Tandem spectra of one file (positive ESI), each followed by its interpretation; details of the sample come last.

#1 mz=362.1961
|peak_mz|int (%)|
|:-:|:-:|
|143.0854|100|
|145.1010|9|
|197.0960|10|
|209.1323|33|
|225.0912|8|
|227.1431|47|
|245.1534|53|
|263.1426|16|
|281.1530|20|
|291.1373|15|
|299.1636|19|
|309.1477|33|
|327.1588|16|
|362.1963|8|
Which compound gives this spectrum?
The ion is C20H28NO5+. Confidence 0.92. Retention time: 3.7 min.
Fragment ions: 143.0854 = C11H11+; 145.1010 = C11H13+; 197.0960 = C14H13O+ (loss of C6H15NO4); 209.1323 = C16H17+ (loss of C4H11NO5); 227.1431 = C16H19O+ (loss of C4H9NO4); 245.1534 = C16H21O2+ (loss of C4H7NO3); 263.1426 = C19H19O+ (loss of CH9NO4); 281.1530 = C19H21O2+ (loss of CH7NO3); 291.1373 = C20H19O2+ (loss of H9NO3); 299.1636 = C19H23O3+ (loss of CH5NO2); 309.1477 = C20H21O3+ (loss of 2 H2O + NH3); 327.1588 = C20H23O4+ (loss of H2O + NH3); 362.1963 = C20H28NO5+ precursor

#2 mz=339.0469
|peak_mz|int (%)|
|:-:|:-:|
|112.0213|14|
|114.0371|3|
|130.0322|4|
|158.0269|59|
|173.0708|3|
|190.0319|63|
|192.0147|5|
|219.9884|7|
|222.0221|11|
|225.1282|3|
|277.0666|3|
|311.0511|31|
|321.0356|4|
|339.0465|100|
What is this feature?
C14H15N2O4S2+; most likely C14H14N2O4S2 as [M+H]+. No structure assigned. Confidence 0.99. Retention time: 3.7 min.
Fragment ions: 112.0213 = C5H6NS+; 114.0371 = C5H8NS+; 130.0322 = C5H8NOS+; 158.0269 = C6H8NO2S+ (loss of C8H7NO2S); 173.0708 = C10H9N2O+ (loss of C4H6O3S2); 190.0319 = C10H8NOS+ (loss of C4H7NO3S); 192.0147 = C6H10NO2S2+ (loss of C8H5NO2); 219.9884 = C10H6NOS2+ (loss of C4H9NO3); 222.0221 = C10H8NO3S+ (loss of C4H7NOS); 311.0511 = C13H15N2O3S2+ (loss of CO); 321.0356 = C14H13N2O3S2+ (loss of H2O); 339.0465 = C14H15N2O4S2+ precursor
Ranked candidates for C14H14N2O4S2 [M+H]+: O=CN1C(C(=O)O)CSC1C1CSC(c2ccccc2O)=N1 (in silico), p=0.13; not listed, p=0.87

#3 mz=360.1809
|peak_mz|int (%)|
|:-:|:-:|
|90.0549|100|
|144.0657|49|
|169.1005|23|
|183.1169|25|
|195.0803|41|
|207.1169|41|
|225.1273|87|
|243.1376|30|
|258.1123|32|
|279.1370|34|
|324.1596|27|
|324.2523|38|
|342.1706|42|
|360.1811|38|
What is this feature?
Best ion formula, uncertain: C20H26NO5+. Confidence 0.88. Retention time: 3.7 min.
Fragment ions: 90.0549 = C3H8NO2+; 144.0657 = C6H10NO3+; 169.1005 = C13H13+ (loss of C7H13NO5); 183.1169 = C14H15+ (loss of C6H11NO5); 195.0803 = C14H11O+ (loss of C6H15NO4); 207.1169 = C16H15+ (loss of C4H11NO5); 225.1273 = C16H17O+ (loss of C4H9NO4); 243.1376 = C16H19O2+ (loss of C4H7NO3); 258.1123 = C15H16NO3+ (loss of C5H10O2); 279.1370 = C19H19O2+ (loss of CH7NO3); 324.1596 = C20H22NO3+ (loss of 2 H2O); 342.1706 = C20H24NO4+ (loss of H2O); 360.1811 = C20H26NO5+ precursor

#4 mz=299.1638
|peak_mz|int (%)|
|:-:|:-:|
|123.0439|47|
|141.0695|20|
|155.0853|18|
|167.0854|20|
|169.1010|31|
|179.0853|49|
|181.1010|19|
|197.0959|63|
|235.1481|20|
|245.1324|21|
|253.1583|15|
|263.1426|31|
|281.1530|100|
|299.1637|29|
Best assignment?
The ion is C19H23O3+. Confidence 0.99. Possibly an in-source product of scan 1. Retention time: 3.7 min.
Fragment ions: 123.0439 = C7H7O2+ (loss of C12H16O); 141.0695 = C11H9+ (loss of C8H14O3); 155.0853 = C12H11+ (loss of C7H12O3); 167.0854 = C13H11+ (loss of C6H12O3); 169.1010 = C13H13+ (loss of C6H10O3); 179.0853 = C14H11+ (loss of C5H12O3); 181.1010 = C14H13+ (loss of C5H10O3); 197.0959 = C14H13O+ (loss of C5H10O2); 235.1481 = C18H19+ (loss of CH2O2 + H2O); 245.1324 = C19H17+ (loss of 3 H2O); 253.1583 = C18H21O+ (loss of CH2O2); 263.1426 = C19H19O+ (loss of 2 H2O); 281.1530 = C19H21O2+ (loss of H2O); 299.1637 = C19H23O3+ precursor

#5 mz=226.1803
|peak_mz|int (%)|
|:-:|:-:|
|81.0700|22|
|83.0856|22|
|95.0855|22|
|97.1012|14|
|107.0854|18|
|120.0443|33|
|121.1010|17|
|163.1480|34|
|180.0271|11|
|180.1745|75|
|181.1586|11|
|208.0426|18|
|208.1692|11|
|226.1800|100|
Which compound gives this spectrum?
The ion is C13H24NO2+. Confidence 1.00. Retention time: 3.7 min.
Fragment ions: 81.0700 = C6H9+ (loss of C7H15NO2); 83.0856 = C6H11+ (loss of C7H13NO2); 95.0855 = C7H11+ (loss of C6H13NO2); 97.1012 = C7H13+ (loss of C6H11NO2); 107.0854 = C8H11+ (loss of C5H13NO2); 121.1010 = C9H13+ (loss of C4H11NO2); 163.1480 = C12H19+ (loss of CH5NO2); 180.1745 = C12H22N+ (loss of CH2O2); 181.1586 = C12H21O+ (loss of CH3NO); 208.1692 = C13H22NO+ (loss of H2O); 226.1800 = C13H24NO2+ precursor
Ranked candidates: 13-amino-13-oxotridecanoic acid, NC(=O)CCCCCCCCCCCC(=O)O as [M+H-H2O]+ (in silico), p=0.09; azacyclotetradecane-2,14-dione, O=C1CCCCCCCCCCCC(=O)N1 as [M+H]+, p=0.03; 12-(methylamino)-12-oxododecanoic acid, CNC(=O)CCCCCCCCCCC(=O)O as [M+H-H2O]+, p=0.03; not listed, p=0.85

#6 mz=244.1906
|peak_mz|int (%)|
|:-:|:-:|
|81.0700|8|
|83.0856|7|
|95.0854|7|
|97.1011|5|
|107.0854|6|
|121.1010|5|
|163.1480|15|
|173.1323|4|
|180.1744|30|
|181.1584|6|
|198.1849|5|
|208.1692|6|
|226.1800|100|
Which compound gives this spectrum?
C13H26NO3+; most likely C13H25NO3 as [M+H]+. No structure assigned. Class: Fatty Acyls. Confidence 0.99. Retention time: 3.7 min.
Fragment ions: 81.0700 = C6H9+ (loss of C7H17NO3); 83.0856 = C6H11+ (loss of C7H15NO3); 95.0854 = C7H11+ (loss of C6H15NO3); 97.1011 = C7H13+ (loss of C6H13NO3); 107.0854 = C8H11+ (loss of C5H15NO3); 121.1010 = C9H13+ (loss of C4H13NO3); 163.1480 = C12H19+ (loss of CH7NO3); 173.1323 = C13H17+ (loss of H9NO3); 180.1744 = C12H22N+ (loss of CH2O2 + H2O); 181.1584 = C12H21O+ (loss of CH5NO2); 198.1849 = C12H24NO+ (loss of CH2O2); 208.1692 = C13H22NO+ (loss of 2 H2O); 226.1800 = C13H24NO2+ (loss of H2O)
Ranked candidates for C13H25NO3 [M+H]+: 13-amino-13-oxotridecanoic acid, NC(=O)CCCCCCCCCCCC(=O)O (in silico), p=0.21; not listed, p=0.79

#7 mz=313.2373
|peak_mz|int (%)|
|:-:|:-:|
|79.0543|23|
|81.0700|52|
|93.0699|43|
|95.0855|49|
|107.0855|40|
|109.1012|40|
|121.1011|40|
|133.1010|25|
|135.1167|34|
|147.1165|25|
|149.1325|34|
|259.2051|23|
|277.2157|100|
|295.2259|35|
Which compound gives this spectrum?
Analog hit: FA 18:2;O3 | [M+H-H2O]+ | delta +2.0157 | +H2. Ion formula C18H33O4+. Suggests two more hydrogens (a reduced form). The formula is firmer than the structure. Retention time: 3.7 min.
Fragment ions: 79.0543 = C6H7+; 81.0700 = C6H9+; 93.0699 = C7H9+; 95.0855 = C7H11+; 107.0855 = C8H11+; 109.1012 = C8H13+; 121.1011 = C9H13+ (loss of C9H20O4); 133.1010 = C10H13+ (loss of C8H20O4); 135.1167 = C10H15+ (loss of C8H18O4); 147.1165 = C11H15+ (loss of C7H18O4); 149.1325 = C11H17+ (loss of C7H16O4); 259.2051 = C18H27O+ (loss of 3 H2O); 277.2157 = C18H29O2+ (loss of 2 H2O); 295.2259 = C18H31O3+ (loss of H2O)

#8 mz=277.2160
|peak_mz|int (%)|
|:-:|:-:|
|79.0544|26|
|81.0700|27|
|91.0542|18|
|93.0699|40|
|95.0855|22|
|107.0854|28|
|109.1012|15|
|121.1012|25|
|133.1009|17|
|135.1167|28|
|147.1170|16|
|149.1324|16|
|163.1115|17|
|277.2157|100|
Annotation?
The ion is C18H29O2+. Confidence 1.00. Possibly an in-source product of scan 7. Retention time: 3.7 min.
Fragment ions: 79.0544 = C6H7+ (loss of C12H22O2); 81.0700 = C6H9+ (loss of C12H20O2); 91.0542 = C7H7+ (loss of C11H22O2); 93.0699 = C7H9+ (loss of C11H20O2); 95.0855 = C7H11+ (loss of C11H18O2); 107.0854 = C8H11+ (loss of C10H18O2); 109.1012 = C8H13+ (loss of C10H16O2); 121.1012 = C9H13+ (loss of C9H16O2); 133.1009 = C10H13+ (loss of C8H16O2); 135.1167 = C10H15+ (loss of C8H14O2); 147.1170 = C11H15+ (loss of C7H14O2); 149.1324 = C11H17+ (loss of C7H12O2); 163.1115 = C11H15O+ (loss of C7H14O); 277.2157 = C18H29O2+ precursor

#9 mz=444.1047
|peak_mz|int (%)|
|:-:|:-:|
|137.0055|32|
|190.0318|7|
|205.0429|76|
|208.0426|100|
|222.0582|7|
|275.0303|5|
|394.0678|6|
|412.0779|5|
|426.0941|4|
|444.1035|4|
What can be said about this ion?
C21H22N3O4S2+; most likely C21H21N3O4S2 as [M+H]+. No structure assigned. Confidence 0.99. Retention time: 3.7 min.
Fragment ions: 137.0055 = C7H5OS+; 190.0318 = C10H8NOS+; 205.0429 = C10H9N2OS+; 208.0426 = C10H10NO2S+; 222.0582 = C11H12NO2S+; 275.0303 = C13H11N2OS2+ (loss of C8H11NO3); 394.0678 = C20H16N3O2S2+ (loss of CH6O2); 412.0779 = C20H18N3O3S2+ (loss of CH4O); 444.1035 = C21H22N3O4S2+ precursor

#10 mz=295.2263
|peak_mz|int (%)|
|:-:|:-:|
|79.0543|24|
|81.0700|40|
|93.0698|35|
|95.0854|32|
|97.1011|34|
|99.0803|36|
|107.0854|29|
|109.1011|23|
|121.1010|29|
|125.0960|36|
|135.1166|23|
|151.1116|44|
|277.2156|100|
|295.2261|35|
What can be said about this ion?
The ion is C18H31O3+. Confidence 0.99. Co-elutes with scan 7, which gives this ion as a fragment: possibly formed in the source. Retention time: 3.8 min.
Fragment ions: 79.0543 = C6H7+; 81.0700 = C6H9+; 93.0698 = C7H9+; 95.0854 = C7H11+; 97.1011 = C7H13+ (loss of C11H18O3); 99.0803 = C6H11O+ (loss of C12H20O2); 107.0854 = C8H11+ (loss of C10H20O3); 109.1011 = C8H13+ (loss of C10H18O3); 121.1010 = C9H13+ (loss of C9H18O3); 125.0960 = C8H13O+ (loss of C10H18O2); 135.1166 = C10H15+ (loss of C8H16O3); 151.1116 = C10H15O+ (loss of C8H16O2); 277.2156 = C18H29O2+ (loss of H2O); 295.2261 = C18H31O3+ precursor

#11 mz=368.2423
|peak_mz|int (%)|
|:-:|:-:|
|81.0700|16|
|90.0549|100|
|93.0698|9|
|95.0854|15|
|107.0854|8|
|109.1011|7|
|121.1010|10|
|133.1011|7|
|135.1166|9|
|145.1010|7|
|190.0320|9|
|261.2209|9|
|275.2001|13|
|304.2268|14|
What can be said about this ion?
The ion is C20H34NO5+. Confidence 1.00. Retention time: 3.8 min.
Fragment ions: 81.0700 = C6H9+; 90.0549 = C3H8NO2+; 93.0698 = C7H9+; 95.0854 = C7H11+; 107.0854 = C8H11+; 109.1011 = C8H13+; 121.1010 = C9H13+; 133.1011 = C10H13+; 135.1166 = C10H15+; 145.1010 = C11H13+; 261.2209 = C18H29O+ (loss of C2H5NO4); 275.2001 = C18H27O2+ (loss of C2H7NO3); 304.2268 = C19H30NO2+ (loss of CH2O2 + H2O)

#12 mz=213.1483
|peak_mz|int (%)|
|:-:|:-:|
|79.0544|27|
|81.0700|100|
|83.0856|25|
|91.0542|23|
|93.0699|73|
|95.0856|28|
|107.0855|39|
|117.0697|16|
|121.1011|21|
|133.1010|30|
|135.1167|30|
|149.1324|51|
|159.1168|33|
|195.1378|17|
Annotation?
The ion is C12H21O3+. Confidence 1.00. Retention time: 3.8 min.
Fragment ions: 79.0544 = C6H7+ (loss of C6H14O3); 81.0700 = C6H9+ (loss of C6H12O3); 83.0856 = C6H11+ (loss of C6H10O3); 91.0542 = C7H7+ (loss of C5H14O3); 93.0699 = C7H9+ (loss of C5H12O3); 95.0856 = C7H11+ (loss of C5H10O3); 107.0855 = C8H11+ (loss of C4H10O3); 117.0697 = C9H9+ (loss of C3H12O3); 121.1011 = C9H13+ (loss of C3H8O3); 133.1010 = C10H13+ (loss of C2H8O3); 135.1167 = C10H15+ (loss of C2H6O3); 149.1324 = C11H17+ (loss of CH2O2 + H2O); 159.1168 = C12H15+ (loss of 3 H2O); 195.1378 = C12H19O2+ (loss of H2O)

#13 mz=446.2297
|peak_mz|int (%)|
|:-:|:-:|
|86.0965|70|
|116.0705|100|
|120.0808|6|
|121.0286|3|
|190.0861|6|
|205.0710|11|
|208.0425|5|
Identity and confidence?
C23H32N3O6+; most likely C23H31N3O6 as [M+H]+. No structure assigned. Class: Carboxylic acids and derivatives. Confidence 0.91. Retention time: 3.8 min.
Fragment ions: 86.0965 = C5H12N+; 116.0705 = C5H10NO2+; 120.0808 = C8H10N+; 190.0861 = C11H12NO2+; 205.0710 = C8H13O6+

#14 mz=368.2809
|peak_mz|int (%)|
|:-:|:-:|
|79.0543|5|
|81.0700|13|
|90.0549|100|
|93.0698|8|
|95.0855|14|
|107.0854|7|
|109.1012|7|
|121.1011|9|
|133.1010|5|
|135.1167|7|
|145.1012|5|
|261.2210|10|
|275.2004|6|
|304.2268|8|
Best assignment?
The ion is C21H38NO4+. Class: Carboxylic acids and derivatives. Confidence 1.00. Retention time: 3.8 min.
Fragment ions: 79.0543 = C6H7+; 81.0700 = C6H9+; 90.0549 = C3H8NO2+; 93.0698 = C7H9+; 95.0855 = C7H11+; 107.0854 = C8H11+; 109.1012 = C8H13+; 121.1011 = C9H13+; 133.1010 = C10H13+; 135.1167 = C10H15+; 145.1012 = C11H13+; 261.2210 = C18H29O+ (loss of C3H9NO3); 275.2004 = C18H27O2+ (loss of C3H11NO2); 304.2268 = C19H30NO2+ (loss of C2H8O2)

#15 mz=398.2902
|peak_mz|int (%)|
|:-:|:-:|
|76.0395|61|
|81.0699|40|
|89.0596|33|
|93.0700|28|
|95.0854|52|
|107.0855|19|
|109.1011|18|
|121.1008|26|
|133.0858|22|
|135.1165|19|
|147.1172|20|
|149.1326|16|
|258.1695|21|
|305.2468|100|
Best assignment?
C22H40NO5+; most likely C22H39NO5 as [M+H]+. No structure assigned. Confidence 0.84. Retention time: 3.8 min.
Fragment ions: 76.0395 = C2H6NO2+; 81.0699 = C6H9+; 93.0700 = C7H9+; 95.0854 = C7H11+; 107.0855 = C8H11+; 109.1011 = C8H13+; 121.1008 = C9H13+; 135.1165 = C10H15+; 147.1172 = C11H15+; 149.1326 = C11H17+; 258.1695 = C13H24NO4+ (loss of C9H16O); 305.2468 = C20H33O2+ (loss of C2H7NO3)

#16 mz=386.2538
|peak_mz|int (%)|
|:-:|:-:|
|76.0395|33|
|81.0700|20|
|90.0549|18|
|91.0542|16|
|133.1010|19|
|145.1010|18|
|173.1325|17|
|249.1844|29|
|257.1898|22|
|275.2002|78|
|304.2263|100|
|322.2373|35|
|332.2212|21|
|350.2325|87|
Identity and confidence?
C20H36NO6+; most likely C20H35NO6 as [M+H]+. No structure assigned. Confidence 0.97. Retention time: 3.8 min.
Fragment ions: 76.0395 = C2H6NO2+; 81.0700 = C6H9+; 90.0549 = C3H8NO2+; 91.0542 = C7H7+; 133.1010 = C10H13+; 145.1010 = C11H13+; 173.1325 = C13H17+; 249.1844 = C16H25O2+ (loss of C4H11NO4); 257.1898 = C18H25O+ (loss of C2H11NO5); 275.2002 = C18H27O2+ (loss of C2H9NO4); 304.2263 = C19H30NO2+ (loss of CH6O4); 322.2373 = C19H32NO3+ (loss of CH2O2 + H2O); 332.2212 = C20H30NO3+ (loss of 3 H2O); 350.2325 = C20H32NO4+ (loss of 2 H2O)

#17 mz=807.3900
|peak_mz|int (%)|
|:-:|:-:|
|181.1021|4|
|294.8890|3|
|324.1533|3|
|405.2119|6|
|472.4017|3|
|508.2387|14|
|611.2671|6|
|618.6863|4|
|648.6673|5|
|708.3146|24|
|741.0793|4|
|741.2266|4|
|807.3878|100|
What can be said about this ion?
Unassigned. Retention time: 3.9 min.

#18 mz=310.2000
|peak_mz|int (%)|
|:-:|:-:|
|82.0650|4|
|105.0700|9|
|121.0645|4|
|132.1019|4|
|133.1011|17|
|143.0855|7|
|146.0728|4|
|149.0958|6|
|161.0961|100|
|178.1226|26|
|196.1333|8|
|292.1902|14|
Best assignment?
The ion is C17H28NO4+. Confidence 0.99. Retention time: 3.9 min.
Fragment ions: 82.0650 = C5H8N+; 105.0700 = C8H9+; 121.0645 = C8H9O+ (loss of C9H19NO3); 132.1019 = C6H14NO2+ (loss of C11H14O2); 133.1011 = C10H13+ (loss of C7H15NO4); 143.0855 = C11H11+ (loss of C6H17NO4); 149.0958 = C10H13O+ (loss of C7H15NO3); 161.0961 = C11H13O+ (loss of C6H15NO3); 178.1226 = C11H16NO+ (loss of C6H12O3); 196.1333 = C11H18NO2+ (loss of C6H10O2); 292.1902 = C17H26NO3+ (loss of H2O)

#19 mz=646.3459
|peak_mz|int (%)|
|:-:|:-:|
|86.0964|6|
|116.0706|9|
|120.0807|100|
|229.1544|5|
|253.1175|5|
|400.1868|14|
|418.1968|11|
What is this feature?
C32H48N5O9+; most likely C32H47N5O9 as [M+H]+. No structure assigned. Confidence 0.93. Retention time: 3.9 min.
Fragment ions: 86.0964 = C5H12N+; 116.0706 = C5H10NO2+; 120.0807 = C8H10N+; 229.1544 = C11H21N2O3+; 253.1175 = C12H17N2O4+; 400.1868 = C21H26N3O5+; 418.1968 = C21H28N3O6+

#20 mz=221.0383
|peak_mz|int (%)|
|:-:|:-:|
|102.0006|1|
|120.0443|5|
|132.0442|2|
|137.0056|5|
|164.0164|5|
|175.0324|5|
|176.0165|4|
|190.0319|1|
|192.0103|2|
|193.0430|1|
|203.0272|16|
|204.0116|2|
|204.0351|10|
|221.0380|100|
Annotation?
C10H9N2O2S+; most likely C10H8N2O2S as [M+H]+. No structure assigned. Confidence 0.91. Retention time: 3.9 min.
Fragment ions: 102.0006 = C3H4NOS+ (loss of C7H5NO); 120.0443 = C7H6NO+ (loss of C3H3NOS); 132.0442 = C8H6NO+ (loss of C2H3NOS); 137.0056 = C7H5OS+ (loss of C3H4N2O); 164.0164 = C8H6NOS+ (loss of C2H3NO); 175.0324 = C9H7N2S+ (loss of CH2O2); 176.0165 = C9H6NOS+ (loss of CH3NO); 192.0103 = C9H6NO2S+ (loss of CH3N); 193.0430 = C9H9N2OS+ (loss of CO); 203.0272 = C10H7N2OS+ (loss of H2O); 204.0116 = C10H6NO2S+ (loss of NH3); 204.0351 = C10H8N2OS+•; 221.0380 = C10H9N2O2S+ precursor
Ranked candidates for C10H8N2O2S [M+H]+: ON=Cc1csc(-c2ccccc2O)n1 (in silico), p=0.14; not listed, p=0.86

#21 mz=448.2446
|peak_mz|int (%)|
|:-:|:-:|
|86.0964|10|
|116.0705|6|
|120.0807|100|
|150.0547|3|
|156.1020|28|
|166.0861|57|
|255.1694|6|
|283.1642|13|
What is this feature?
C23H34N3O6+; most likely C23H33N3O6 as [M+H]+. No structure assigned. Class: Carboxylic acids and derivatives. Confidence 0.96. Retention time: 3.9 min.
Fragment ions: 86.0964 = C5H12N+; 116.0705 = C5H10NO2+; 120.0807 = C8H10N+; 156.1020 = C8H14NO2+; 166.0861 = C9H12NO2+; 255.1694 = C13H23N2O3+ (loss of C10H11NO3); 283.1642 = C14H23N2O4+ (loss of C9H11NO2)

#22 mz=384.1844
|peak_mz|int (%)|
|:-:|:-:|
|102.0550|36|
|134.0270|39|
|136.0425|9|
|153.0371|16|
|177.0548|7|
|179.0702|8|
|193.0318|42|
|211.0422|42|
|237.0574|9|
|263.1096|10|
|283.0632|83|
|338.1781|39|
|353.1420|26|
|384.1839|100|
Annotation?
Best ion formula, uncertain: C19H30NO5S+. Confidence 0.65. Retention time: 3.9 min.
Fragment ions: 102.0550 = C4H8NO2+; 134.0270 = C4H8NO2S+; 136.0425 = C4H10NO2S+; 153.0371 = C8H9OS+; 177.0548 = C10H9O3+; 179.0702 = C10H11O3+; 193.0318 = C10H9O2S+ (loss of C9H21NO3); 211.0422 = C10H11O3S+ (loss of C9H19NO2); 237.0574 = C12H13O3S+ (loss of C7H17NO2); 263.1096 = C15H19O2S+ (loss of C4H11NO3); 283.0632 = C13H15O5S+ (loss of C6H15N); 338.1781 = C18H28NO3S+ (loss of CH2O2); 353.1420 = C18H25O5S+ (loss of CH5N); 384.1839 = C19H30NO5S+ precursor

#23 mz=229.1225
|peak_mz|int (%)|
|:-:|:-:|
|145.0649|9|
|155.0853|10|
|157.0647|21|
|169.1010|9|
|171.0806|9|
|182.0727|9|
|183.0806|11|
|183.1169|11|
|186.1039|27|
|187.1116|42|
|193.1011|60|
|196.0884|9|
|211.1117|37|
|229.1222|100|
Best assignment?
C15H17O2+; most likely C15H16O2 as [M+H]+. No structure assigned. Confidence 0.87. Retention time: 3.9 min.
Fragment ions: 145.0649 = C10H9O+ (loss of C5H8O); 155.0853 = C12H11+ (loss of C3H6O2); 157.0647 = C11H9O+ (loss of C4H8O); 169.1010 = C13H13+ (loss of C2H4O2); 171.0806 = C12H11O+ (loss of C3H6O); 182.0727 = C13H10O+•; 183.0806 = C13H11O+ (loss of C2H6O); 183.1169 = C14H15+ (loss of CH2O2); 186.1039 = C13H14O+•; 187.1116 = C13H15O+ (loss of C2H2O); 193.1011 = C15H13+ (loss of 2 H2O); 196.0884 = C14H12O+•; 211.1117 = C15H15O+ (loss of H2O); 229.1222 = C15H17O2+ precursor

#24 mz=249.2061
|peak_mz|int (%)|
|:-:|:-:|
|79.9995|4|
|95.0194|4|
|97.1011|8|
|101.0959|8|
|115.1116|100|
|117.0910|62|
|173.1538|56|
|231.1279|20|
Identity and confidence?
C13H29O4+; most likely C13H28O4 as [M+H]+. No structure assigned. Class: Organooxygen compounds. Confidence 0.97. Retention time: 3.9 min.
Fragment ions: 97.1011 = C7H13+ (loss of C6H16O4); 101.0959 = C6H13O+ (loss of C7H16O3); 115.1116 = C7H15O+ (loss of C6H14O3); 117.0910 = C6H13O2+ (loss of C7H16O2); 173.1538 = C10H21O2+ (loss of C3H8O2)
Ranked candidates for C13H28O4 [M+H]+: Tri(propylene glycol) butyl ether, CCCCOCC(C)OCC(C)OCC(C)O, p=0.30; 2-[2-(2-butoxypropoxy)propoxy]propan-1-ol, CCCCOC(C)COC(C)COC(C)CO, p=0.08; 1-[1-(2-butoxypropoxy)propan-2-yloxy]propan-2-ol, CCCCOC(C)COCC(C)OCC(C)O, p=0.04; not listed, p=0.58

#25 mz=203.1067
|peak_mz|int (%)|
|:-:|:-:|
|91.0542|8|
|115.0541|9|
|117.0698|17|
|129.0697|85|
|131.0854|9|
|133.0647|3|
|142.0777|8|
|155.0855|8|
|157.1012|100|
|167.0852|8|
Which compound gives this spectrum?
The ion is C13H15O2+. Confidence 1.00. Retention time: 3.9 min.
Fragment ions: 91.0542 = C7H7+ (loss of C6H8O2); 115.0541 = C9H7+ (loss of C4H8O2); 117.0698 = C9H9+ (loss of C4H6O2); 129.0697 = C10H9+ (loss of C3H6O2); 131.0854 = C10H11+ (loss of C3H4O2); 155.0855 = C12H11+ (loss of CH4O2); 157.1012 = C12H13+ (loss of CH2O2); 167.0852 = C13H11+ (loss of 2 H2O)

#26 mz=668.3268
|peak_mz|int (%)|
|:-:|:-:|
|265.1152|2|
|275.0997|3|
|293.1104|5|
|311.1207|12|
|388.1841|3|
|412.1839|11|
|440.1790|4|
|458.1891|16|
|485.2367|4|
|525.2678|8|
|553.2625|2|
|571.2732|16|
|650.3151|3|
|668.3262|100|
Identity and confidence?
C32H47N5NaO9+; most likely C32H47N5O9 as [M+Na]+. No structure assigned. Class: Polypeptides. Confidence 1.00. Retention time: 4.0 min.
Fragment ions: 485.2367 = C23H34N4NaO6+ (loss of C9H13NO3); 525.2678 = C26H38N4NaO6+ (loss of C6H9NO3); 553.2625 = C27H38N4NaO7+ (loss of C5H9NO2); 571.2732 = C27H40N4NaO8+ (loss of C5H7NO); 650.3151 = C32H45N5NaO8+ (loss of H2O); 668.3262 = C32H47N5NaO9+ precursor

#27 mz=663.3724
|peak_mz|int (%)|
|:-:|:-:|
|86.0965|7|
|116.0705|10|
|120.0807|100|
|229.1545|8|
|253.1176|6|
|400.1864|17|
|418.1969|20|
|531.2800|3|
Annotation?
C32H51N6O9+; most likely C32H47N5O9 as [M+NH4]+. No structure assigned. Another ion of the same compound would help confirm this. Confidence 0.92. Retention time: 4.0 min.
Fragment ions: 86.0965 = C5H12N+; 116.0705 = C5H10NO2+; 120.0807 = C8H10N+; 229.1545 = C11H21N2O3+; 253.1176 = C12H17N2O4+; 400.1864 = C21H26N3O5+; 418.1969 = C21H28N3O6+

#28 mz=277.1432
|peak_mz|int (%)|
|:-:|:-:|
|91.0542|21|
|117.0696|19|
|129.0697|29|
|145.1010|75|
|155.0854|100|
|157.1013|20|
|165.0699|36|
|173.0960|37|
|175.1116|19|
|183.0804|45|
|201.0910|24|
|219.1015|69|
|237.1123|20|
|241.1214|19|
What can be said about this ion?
The ion is C16H21O4+. Confidence 0.99. Retention time: 4.0 min.
Fragment ions: 91.0542 = C7H7+ (loss of C9H14O4); 117.0696 = C9H9+ (loss of C7H12O4); 129.0697 = C10H9+ (loss of C6H12O4); 145.1010 = C11H13+ (loss of C5H8O4); 155.0854 = C12H11+ (loss of C4H10O4); 157.1013 = C12H13+ (loss of C4H8O4); 165.0699 = C13H9+ (loss of C3H12O4); 173.0960 = C12H13O+ (loss of C4H8O3); 175.1116 = C12H15O+ (loss of C4H6O3); 183.0804 = C13H11O+ (loss of C3H10O3); 201.0910 = C13H13O2+ (loss of C3H8O2); 219.1015 = C13H15O3+ (loss of C3H6O); 237.1123 = C13H17O4+ (loss of C3H4); 241.1214 = C16H17O2+ (loss of 2 H2O)

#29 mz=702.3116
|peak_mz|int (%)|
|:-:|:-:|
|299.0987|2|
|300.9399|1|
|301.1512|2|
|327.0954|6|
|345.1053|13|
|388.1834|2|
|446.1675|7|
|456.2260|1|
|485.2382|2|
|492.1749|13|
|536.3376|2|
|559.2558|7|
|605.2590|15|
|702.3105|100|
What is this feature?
C35H45N5NaO9+; most likely C35H45N5O9 as [M+Na]+. No structure assigned. Class: Carboxylic acids and derivatives. Confidence 0.99. Retention time: 4.1 min.
Fragment ions: 327.0954 = C15H16N2NaO5+; 702.3105 = C35H45N5NaO9+ precursor

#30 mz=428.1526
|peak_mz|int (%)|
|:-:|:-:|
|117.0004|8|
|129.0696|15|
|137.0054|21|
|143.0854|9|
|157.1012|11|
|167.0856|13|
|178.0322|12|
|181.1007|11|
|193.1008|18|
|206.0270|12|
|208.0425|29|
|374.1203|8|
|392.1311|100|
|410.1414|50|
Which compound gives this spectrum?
The ion is C23H26NO5S+. Confidence 0.98. Retention time: 4.1 min.
Fragment ions: 117.0004 = C4H5O2S+; 129.0696 = C10H9+; 137.0054 = C7H5OS+; 143.0854 = C11H11+; 157.1012 = C12H13+; 167.0856 = C13H11+; 178.0322 = C9H8NOS+; 181.1007 = C14H13+; 193.1008 = C15H13+; 206.0270 = C10H8NO2S+; 208.0425 = C10H10NO2S+; 374.1203 = C23H20NO2S+ (loss of 3 H2O); 392.1311 = C23H22NO3S+ (loss of 2 H2O); 410.1414 = C23H24NO4S+ (loss of H2O)

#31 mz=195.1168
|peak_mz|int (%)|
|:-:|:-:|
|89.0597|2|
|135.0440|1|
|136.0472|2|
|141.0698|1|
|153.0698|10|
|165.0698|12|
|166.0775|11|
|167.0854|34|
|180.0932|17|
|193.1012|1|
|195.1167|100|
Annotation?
The ion is C15H15+. Confidence 1.00. Retention time: 4.1 min.
Fragment ions: 153.0698 = C12H9+ (loss of C3H6); 165.0698 = C13H9+ (loss of C2H6); 166.0775 = C13H10+•; 167.0854 = C13H11+ (loss of C2H4); 180.0932 = C14H12+•; 195.1167 = C15H15+ precursor

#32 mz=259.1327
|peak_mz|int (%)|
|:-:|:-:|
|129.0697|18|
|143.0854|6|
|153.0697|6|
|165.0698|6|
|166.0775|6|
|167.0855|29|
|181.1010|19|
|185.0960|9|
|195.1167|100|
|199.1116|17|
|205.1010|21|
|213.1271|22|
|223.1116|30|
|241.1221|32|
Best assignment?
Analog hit: 4-hydroxy-6-(hydroxymethyl)-10-methyl-3-methylidene-3a,4,5,8,9,11a-hexahydrocyclodeca[b]furan-2-one | C=C1C(=O)OC2C=C(C)CCC=C(CO)CC(O)C12 | [M+H-H2O]+ | delta +12.0000 | +C. That gives C16H19O3+. Treat the relationship as a lead only. Retention time: 4.1 min.
Fragment ions: 129.0697 = C10H9+ (loss of C6H10O3); 143.0854 = C11H11+ (loss of C5H8O3); 153.0697 = C12H9+ (loss of C4H10O3); 167.0855 = C13H11+ (loss of C3H8O3); 181.1010 = C14H13+ (loss of C2H6O3); 195.1167 = C15H15+ (loss of CH2O2 + H2O); 205.1010 = C16H13+ (loss of 3 H2O); 213.1271 = C15H17O+ (loss of CH2O2); 223.1116 = C16H15O+ (loss of 2 H2O); 241.1221 = C16H17O2+ (loss of H2O)

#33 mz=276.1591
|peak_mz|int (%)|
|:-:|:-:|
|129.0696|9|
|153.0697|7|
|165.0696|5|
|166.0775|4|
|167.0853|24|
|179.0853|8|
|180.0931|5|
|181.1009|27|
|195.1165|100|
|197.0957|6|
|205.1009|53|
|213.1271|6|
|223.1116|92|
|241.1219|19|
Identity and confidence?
C16H22NO3+; most likely C16H18O3 as [M+NH4]+. No structure assigned. Confidence 0.94. Retention time: 4.1 min.
Fragment ions: 129.0696 = C10H9+ (loss of C6H13NO3); 165.0696 = C13H9+ (loss of C3H13NO3); 167.0853 = C13H11+ (loss of C3H11NO3); 179.0853 = C14H11+ (loss of C2H11NO3); 181.1009 = C14H13+ (loss of C2H9NO3); 195.1165 = C15H15+ (loss of CH7NO3); 197.0957 = C14H13O+ (loss of C2H9NO2); 205.1009 = C16H13+ (loss of H9NO3); 213.1271 = C15H17O+ (loss of CH5NO2); 223.1116 = C16H15O+ (loss of 2 H2O + NH3); 241.1219 = C16H17O2+ (loss of H2O + NH3)

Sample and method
Organism or sample type: Pseudomonas
Instrument: Q Exactive
Study design: Bioactivity-guided fractionation of a crude Pseudomonas extract. The extract was separated by solid-phase extraction steps and numbered fractions, which were analysed by LC-MS/MS.
Fraction: 1
Project: Fractions Pseudomonas
Accession: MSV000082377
